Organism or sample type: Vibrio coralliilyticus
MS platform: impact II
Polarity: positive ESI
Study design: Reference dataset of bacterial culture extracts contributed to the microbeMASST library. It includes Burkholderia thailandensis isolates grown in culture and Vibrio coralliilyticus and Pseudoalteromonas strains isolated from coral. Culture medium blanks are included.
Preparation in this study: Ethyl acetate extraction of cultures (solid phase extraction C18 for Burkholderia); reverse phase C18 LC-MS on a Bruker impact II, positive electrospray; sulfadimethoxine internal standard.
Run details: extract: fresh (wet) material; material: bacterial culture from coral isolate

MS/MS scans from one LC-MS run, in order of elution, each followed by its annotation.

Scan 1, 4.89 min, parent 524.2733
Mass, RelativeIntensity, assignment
524.2717, 100, C24H38N5O8+ (precursor)
506.2608, 21, C24H36N5O7+ (H2O lost)
359.1929, 20, C15H27N4O6+
341.1826, 18, C15H25N4O5+
267.1353, 40, C16H17N3O+•
258.1464, 9, 
249.1225, 17, C13H17N2O3+
242.1138, 13, C10H16N3O4+
214.1192, 23, C9H16N3O3+
185.0927, 18, C8H13N2O3+
175.1077, 12, C7H15N2O3+
166.0862, 43, C9H12NO2+
157.0970, 33, C7H13N2O2+
136.0759, 16, C8H10NO+
130.0862, 15, C6H12NO2+
129.1027, 16, C6H13N2O+
120.0805, 55, C8H10N+
86.0964, 26, C5H12N+
84.0440, 9, C4H6NO+
74.0598, 37, C3H8NO+
72.0807, 33, C4H10N+
70.0650, 13, C4H8N+
Annotation: Ion C24H38N5O8+, likely [M+H]+ of C24H37N5O8; structure open. Class: Polypeptides. (p = 0.95).
Chance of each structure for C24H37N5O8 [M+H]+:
  0.20 CC(C)C(N)C(=O)NCC(=O)NC(C(=O)NC(C(=O)NC(Cc1ccccc1)C(=O)O)C(C)O)C(C)O (in silico)
  0.80 other

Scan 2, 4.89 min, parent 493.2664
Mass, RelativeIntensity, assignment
493.2656, 30, C24H37N4O7+ (precursor)
491.2531, 5, 
346.2126, 15, C19H28N3O3+
279.1325, 5, 
248.1411, 10, 
247.1320, 75, C15H19O3+
245.1136, 6, C10H17N2O5+
219.1493, 30, C13H19N2O+
148.0607, 13, C5H10NO4+
136.0766, 11, C8H10NO+
130.0501, 4, C5H8NO3+
121.0839, 8, 
120.0807, 100, C8H10N+
86.0967, 25, C5H12N+
72.0806, 37, C4H10N+
70.0649, 8, C4H8N+
Annotation: Ion C24H37N4O7+, likely [M+H]+ of C24H36N4O7; structure open. (p = 0.95).
Chance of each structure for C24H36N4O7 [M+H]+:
  0.12 CC(C)C(NC(=O)C(N)Cc1ccccc1)C(=O)NC(C(=O)NC(CCC(=O)O)C(=O)O)C(C)C (in silico)
  0.03 CC(C)CC(NC(=O)C(NC(=O)C(N)Cc1ccccc1)C(C)C)C(=O)NC(CC(=O)O)C(=O)O (in silico)
  0.85 other

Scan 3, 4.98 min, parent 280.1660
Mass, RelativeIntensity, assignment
251.1494, 4, 
228.1707, 5, 
195.0871, 4, 
187.1072, 23, C8H15N2O3+ (C6H7N lost)
143.1177, 19, C7H15N2O+
142.0850, 6, 
129.1027, 22, C6H13N2O+
120.0810, 39, C8H10N+
116.0704, 8, C5H10NO2+
110.0712, 40, C5H8N3+
103.0542, 8, C8H7+
88.0398, 5, C3H6NO2+
87.1004, 5, 
86.0964, 100, C5H12N+
84.0806, 25, C5H10N+
72.0806, 17, C4H10N+
70.0647, 14, C4H8N+
Annotation: Ion formula C14H22N3O3+; adduct and structure open. Class: Carboxylic acids and derivatives. (p = 0.96)

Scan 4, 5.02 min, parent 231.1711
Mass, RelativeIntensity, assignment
231.1697, 14, C11H23N2O3+ (precursor)
144.0812, 6, 
132.1016, 7, C6H14NO2+ (C5H9NO lost)
86.0963, 16, C5H12N+
84.0807, 7, C5H10N+
73.0842, 6, 
72.0806, 100, C4H10N+
Annotation: Ion C11H23N2O3+, likely [M+H]+ of C11H22N2O3; structure open. (p = 0.97).
Chance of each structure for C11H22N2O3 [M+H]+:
  0.08 Valylleucine, CC(C)CC(NC(=O)C(N)C(C)C)C(=O)O
  0.05 ValylIsoleucine, CCC(C)C(NC(=O)C(N)C(C)C)C(=O)O
  0.87 other

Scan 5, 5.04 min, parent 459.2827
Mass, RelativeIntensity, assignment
459.2814, 15, C21H39N4O7+ (precursor)
326.2435, 5, C17H32N3O3+
261.1447, 11, C11H21N2O5+
247.1291, 30, C10H19N2O5+
243.1346, 10, C11H19N2O4+
233.1132, 13, C9H17N2O5+
227.1746, 9, C12H23N2O2+
213.1597, 19, C11H21N2O2+
201.1232, 7, C9H17N2O3+
199.1807, 10, C11H23N2O+
185.1646, 19, C10H21N2O+
173.1289, 20, C8H17N2O2+
162.0757, 8, C6H12NO4+
132.1016, 5, C6H14NO2+
129.1024, 5, C6H13N2O+
120.0807, 7, C8H10N+
116.0710, 5, C5H10NO2+
101.0709, 6, C4H9N2O+
86.0964, 100, C5H12N+
84.0437, 5, C4H6NO+
72.0807, 25, C4H10N+
70.0651, 7, C4H8N+
Annotation: Ion C21H39N4O7+, likely [M+H]+ of C21H38N4O7; structure open. (p = 0.97)

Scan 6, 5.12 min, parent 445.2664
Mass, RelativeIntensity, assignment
445.2648, 19, C20H37N4O7+ (precursor)
314.1703, 12, C14H24N3O5+
275.1607, 11, C12H23N2O5+
263.1020, 13, 
261.1449, 20, C11H21N2O5+
243.1338, 15, C11H19N2O4+
233.1501, 18, C10H21N2O4+
213.1594, 14, C11H21N2O2+
199.1816, 8, 
185.1647, 15, C10H21N2O+
185.1295, 13, 
162.0765, 12, C6H12NO4+
159.0921, 10, C10H11N2+
157.1336, 13, C8H17N2O+
143.1180, 10, C7H15N2O+
136.0753, 8, C8H10NO+
120.0809, 50, C8H10N+
102.0551, 9, C4H8NO2+
86.0964, 100, C5H12N+
84.0441, 9, C4H6NO+
72.0807, 26, C4H10N+
70.0651, 9, C4H8N+
Annotation: Ion C20H37N4O7+, likely [M+H]+ of C20H36N4O7; structure open. (p = 0.92)

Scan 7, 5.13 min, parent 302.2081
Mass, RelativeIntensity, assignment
189.1229, 7, C8H17N2O3+
171.1131, 29, C8H15N2O2+
144.1208, 5, 
143.1181, 47, C7H15N2O+
136.0760, 4, C8H10NO+
132.1022, 13, C6H14NO2+
129.1022, 9, C6H13N2O+
120.0808, 8, C8H10N+
116.0702, 6, C5H10NO2+
110.0724, 4, 
87.0998, 6, 
86.0964, 100, C5H12N+
84.0811, 9, C5H10N+
75.0552, 5, C2H7N2O+
72.0807, 5, C4H10N+
70.0653, 12, C4H8N+
Annotation: Ion C14H28N3O4+, likely [M+H]+ of C14H27N3O4; structure open. (p = 1.00)

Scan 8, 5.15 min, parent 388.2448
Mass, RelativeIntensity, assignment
388.2460, 8, C18H34N3O6+ (precursor)
275.1606, 14, C12H23N2O5+
227.1758, 33, C12H23N2O2+
203.1381, 5, C9H19N2O3+
199.1815, 27, 
199.1424, 6, 
162.0768, 45, C6H12NO4+
159.0928, 6, 
144.0655, 16, C6H10NO3+
136.0767, 5, 
129.1021, 13, C6H13N2O+
120.0816, 12, C8H10N+
116.0710, 5, C5H10NO2+
112.1119, 14, C7H14N+
102.0553, 4, C4H8NO2+
98.0962, 10, C6H12N+
86.0966, 100, C5H12N+
84.0802, 7, C5H10N+
84.0445, 7, C4H6NO+
72.0802, 11, C4H10N+
70.0652, 12, C4H8N+
Annotation: Ion C18H34N3O6+, likely [M+H]+ of C18H33N3O6; structure open. (p = 0.98)

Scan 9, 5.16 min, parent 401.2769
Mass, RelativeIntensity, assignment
401.2765, 9, C19H37N4O5+ (precursor)
227.1764, 7, 
215.1389, 6, C10H19N2O3+
213.1601, 23, C11H21N2O2+
203.1391, 27, C9H19N2O3+
199.1804, 6, C11H23N2O+
199.1447, 15, C10H19N2O2+
189.1233, 28, C8H17N2O3+
185.1646, 17, C10H21N2O+
171.1488, 15, C9H19N2O+
143.1173, 5, C7H15N2O+
132.1013, 6, C6H14NO2+
129.1021, 5, C6H13N2O+
120.0810, 15, C8H10N+
116.0709, 7, C5H10NO2+
112.1124, 5, C7H14N+
110.0720, 5, C5H8N3+
87.0996, 6, 
86.0963, 100, C5H12N+
84.0808, 6, C5H10N+
72.0805, 40, C4H10N+
70.0649, 18, C4H8N+
Annotation: Ion C19H37N4O5+, likely [M+H]+ of C19H36N4O5; structure open. (p = 0.98)

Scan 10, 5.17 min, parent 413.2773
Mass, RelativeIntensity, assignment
413.2756, 10, C20H37N4O5+ (precursor)
299.2159, 5, 
298.2133, 23, C15H28N3O3+
229.1541, 7, C11H21N2O3+
227.1761, 24, C12H23N2O2+
215.1395, 12, C10H19N2O3+
213.1598, 12, C11H21N2O2+
203.1392, 10, C9H19N2O3+
201.1234, 5, C9H17N2O3+
199.1806, 27, C11H23N2O+
189.1232, 5, C8H17N2O3+
187.1081, 59, C8H15N2O3+
185.1651, 9, C10H21N2O+
148.0613, 6, C5H10NO4+
129.1031, 7, C6H13N2O+
120.0803, 10, C8H10N+
116.0707, 41, C5H10NO2+
110.0708, 6, C5H8N3+
86.0963, 100, C5H12N+
84.0805, 5, C5H10N+
72.0805, 16, C4H10N+
70.0650, 19, C4H8N+
Annotation: Ion C20H37N4O5+, likely [M+H]+ of C20H36N4O5; structure open. Class: Polypeptides. (p = 0.97).
Chance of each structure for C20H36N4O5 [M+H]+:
  0.18 CC(C)CC(N)C(=O)NC(CC(C)C)C(=O)NC(C)C(=O)N1CCCC1C(=O)O
  0.04 CCC(C)C(N)C(=O)NC(CC(C)C)C(=O)NC(C)C(=O)N1CCCC1C(=O)O
  0.04 CCC(C)C(NC(=O)C(N)CC(C)C)C(=O)NC(C)C(=O)N1CCCC1C(=O)O (in silico)
  0.74 other

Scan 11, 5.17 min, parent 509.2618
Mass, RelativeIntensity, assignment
509.2612, 39, C24H37N4O8+ (precursor)
328.1871, 26, C15H26N3O5+
297.1093, 47, 
281.1138, 12, C13H17N2O5+
229.1192, 9, 
213.1605, 36, C11H21N2O2+
201.1250, 11, C12H15N3+•
185.1654, 29, C10H21N2O+
182.0812, 14, C9H12NO3+
166.0861, 8, C9H12NO2+
136.0759, 31, C8H10NO+
129.1027, 8, C6H13N2O+
120.0807, 47, C8H10N+
110.0712, 7, C5H8N3+
86.0963, 100, C5H12N+
84.0801, 5, C5H10N+
72.0803, 35, C4H10N+
70.0652, 16, C4H8N+
Annotation: Ion C24H37N4O8+, likely [M+H]+ of C24H36N4O8; structure open. (p = 0.95)

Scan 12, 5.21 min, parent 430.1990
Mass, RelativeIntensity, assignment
430.1985, 12, C22H28N3O6+ (precursor)
412.1876, 6, C22H26N3O5+ (H2O lost)
283.1295, 15, C13H19N2O5+
250.1270, 7, 
249.1236, 49, C13H17N2O3+
229.1543, 5, C11H21N2O3+
221.1286, 26, C12H17N2O2+
203.1398, 5, C9H19N2O3+
201.1234, 6, C9H17N2O3+
182.0810, 14, C9H12NO3+
176.1067, 29, C11H14NO+
173.1292, 8, C8H17N2O2+
165.0541, 9, C9H9O3+
136.0757, 16, C8H10NO+
129.1029, 6, C6H13N2O+
121.0836, 8, 
120.0807, 100, C8H10N+
116.0707, 7, C5H10NO2+
86.0964, 38, C5H12N+
74.0600, 10, C3H8NO+
72.0805, 7, C4H10N+
70.0647, 8, C4H8N+
Annotation: Ion C22H28N3O6+, likely [M+H]+ of C22H27N3O6; structure open. Class: Carboxylic acids and derivatives. (p = 0.98).
Chance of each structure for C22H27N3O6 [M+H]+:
  0.49 Phe-Thr-Tyr, CC(O)C(NC(=O)C(N)Cc1ccccc1)C(=O)NC(Cc1ccc(O)cc1)C(=O)O
  0.51 other
